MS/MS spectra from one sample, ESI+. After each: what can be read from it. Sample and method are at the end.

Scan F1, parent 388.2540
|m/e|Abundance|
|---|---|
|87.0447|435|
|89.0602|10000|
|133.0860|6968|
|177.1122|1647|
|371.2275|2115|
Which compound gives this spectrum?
[M+NH4]+ of C16H34O9: Octaethylene glycol, OCCOCCOCCOCCOCCOCCOCCOCCO. Likely class: Organooxygen compounds. (p = 0.91). Elutes at 215 s.
Assigned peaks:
- 87.0447 = C4H7O2+
- 89.0602 = C4H9O2+ (*CCOCCO)
- 133.0860 = C6H13O3+ (*CCOCCOCCO)
- 177.1122 = C8H17O4+ (*CCOCCOCCOCCO)
Structure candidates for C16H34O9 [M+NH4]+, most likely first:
- Octaethylene glycol, OCCOCCOCCOCCOCCOCCOCCOCCO, p=0.91
- not listed, p=0.09

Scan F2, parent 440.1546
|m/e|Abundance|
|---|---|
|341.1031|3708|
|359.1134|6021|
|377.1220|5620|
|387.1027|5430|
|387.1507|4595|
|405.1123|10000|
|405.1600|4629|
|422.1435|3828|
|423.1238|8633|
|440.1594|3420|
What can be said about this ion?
Unknown. Elutes at 208 s.

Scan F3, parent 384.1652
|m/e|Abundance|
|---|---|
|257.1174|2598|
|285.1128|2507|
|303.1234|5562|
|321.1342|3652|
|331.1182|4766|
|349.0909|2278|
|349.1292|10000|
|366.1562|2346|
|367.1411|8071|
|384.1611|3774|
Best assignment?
Composition C18H26NO8+; not identified further. (p = 1.00). Elutes at 226 s.
Assigned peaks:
- 257.1174 = C16H17O3+ loss of C2H9NO5
- 285.1128 = C17H17O4+ loss of CH9NO4
- 303.1234 = C17H19O5+ loss of CH7NO3
- 321.1342 = C17H21O6+ loss of CH5NO2
- 331.1182 = C18H19O6+ loss of 2 H2O + NH3
- 349.1292 = C18H21O7+ loss of H2O + NH3
- 366.1562 = C18H24NO7+ loss of H2O
- 367.1411 = C18H23O8+ loss of NH3

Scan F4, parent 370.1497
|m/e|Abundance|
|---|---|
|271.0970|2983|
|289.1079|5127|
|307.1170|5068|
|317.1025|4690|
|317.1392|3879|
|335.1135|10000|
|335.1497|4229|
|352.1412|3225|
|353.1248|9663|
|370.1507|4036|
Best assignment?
Composition C17H24NO8+; not identified further. (p = 0.99). Elutes at 213 s.
Assigned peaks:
- 271.0970 = C16H15O4+ loss of CH9NO4
- 289.1079 = C16H17O5+ loss of CH7NO3
- 317.1025 = C17H17O6+ loss of 2 H2O + NH3
- 335.1135 = C17H19O7+ loss of H2O + NH3
- 352.1412 = C17H22NO7+ loss of H2O
- 353.1248 = C17H21O8+ loss of NH3
- 370.1507 = C17H24NO8+ precursor

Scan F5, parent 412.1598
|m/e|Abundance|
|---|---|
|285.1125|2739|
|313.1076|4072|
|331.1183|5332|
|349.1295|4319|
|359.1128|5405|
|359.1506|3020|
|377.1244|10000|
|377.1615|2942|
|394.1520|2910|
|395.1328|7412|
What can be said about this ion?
Composition C19H26NO9+; not identified further. (p = 0.99). Elutes at 218 s.
Assigned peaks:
- 285.1125 = C17H17O4+ loss of C2H9NO5
- 313.1076 = C18H17O5+ loss of CH9NO4
- 331.1183 = C18H19O6+ loss of CH7NO3
- 349.1295 = C18H21O7+ loss of CH5NO2
- 359.1128 = C19H19O7+ loss of 2 H2O + NH3
- 377.1244 = C19H21O8+ loss of H2O + NH3
- 394.1520 = C19H24NO8+ loss of H2O

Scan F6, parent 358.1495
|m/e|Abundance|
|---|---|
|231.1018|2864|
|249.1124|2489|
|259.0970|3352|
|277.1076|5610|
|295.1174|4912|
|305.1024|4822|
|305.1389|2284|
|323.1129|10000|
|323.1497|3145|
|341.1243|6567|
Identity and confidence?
Composition C16H24NO8+; not identified further. (p = 1.00). Elutes at 210 s.
Assigned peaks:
- 231.1018 = C14H15O3+ loss of C2H9NO5
- 249.1124 = C14H17O4+ loss of C2H7NO4
- 259.0970 = C15H15O4+ loss of CH9NO4
- 277.1076 = C15H17O5+ loss of CH7NO3
- 305.1024 = C16H17O6+ loss of 2 H2O + NH3
- 323.1129 = C16H19O7+ loss of H2O + NH3
- 341.1243 = C16H21O8+ loss of NH3

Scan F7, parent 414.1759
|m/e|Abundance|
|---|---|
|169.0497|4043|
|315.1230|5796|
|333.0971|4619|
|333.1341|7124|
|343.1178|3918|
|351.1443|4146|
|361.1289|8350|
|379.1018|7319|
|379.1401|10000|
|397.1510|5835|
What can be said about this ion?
Ion C19H28NO9+, likely [M+NH4]+ of C19H24O9; structure open. (p = 0.98). Elutes at 212 s.
Assigned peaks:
- 169.0497 = C8H9O4+
- 315.1230 = C18H19O5+ loss of CH9NO4
- 333.1341 = C18H21O6+ loss of CH7NO3
- 351.1443 = C18H23O7+ loss of CH5NO2
- 361.1289 = C19H21O7+ loss of 2 H2O + NH3
- 379.1401 = C19H23O8+ loss of H2O + NH3
- 397.1510 = C19H25O9+ loss of NH3

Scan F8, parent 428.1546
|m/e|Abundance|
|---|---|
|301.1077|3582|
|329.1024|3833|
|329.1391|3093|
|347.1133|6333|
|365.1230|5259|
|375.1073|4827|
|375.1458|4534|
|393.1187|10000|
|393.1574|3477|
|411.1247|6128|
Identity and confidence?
Ion C19H26NO10+, likely [M+NH4]+ of C19H22O10; structure open. (p = 0.97). Elutes at 205 s.
Assigned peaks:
- 301.1077 = C17H17O5+ loss of C2H9NO5
- 329.1024 = C18H17O6+ loss of CH9NO4
- 347.1133 = C18H19O7+ loss of CH7NO3
- 393.1187 = C19H21O9+ loss of H2O + NH3

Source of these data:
Source given for the study: environmental samples
Acquired on: Q Exactive
Preparation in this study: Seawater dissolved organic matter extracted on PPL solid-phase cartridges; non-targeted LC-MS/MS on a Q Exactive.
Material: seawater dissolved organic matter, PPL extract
Extract: PPL solid-phase extraction
Setting: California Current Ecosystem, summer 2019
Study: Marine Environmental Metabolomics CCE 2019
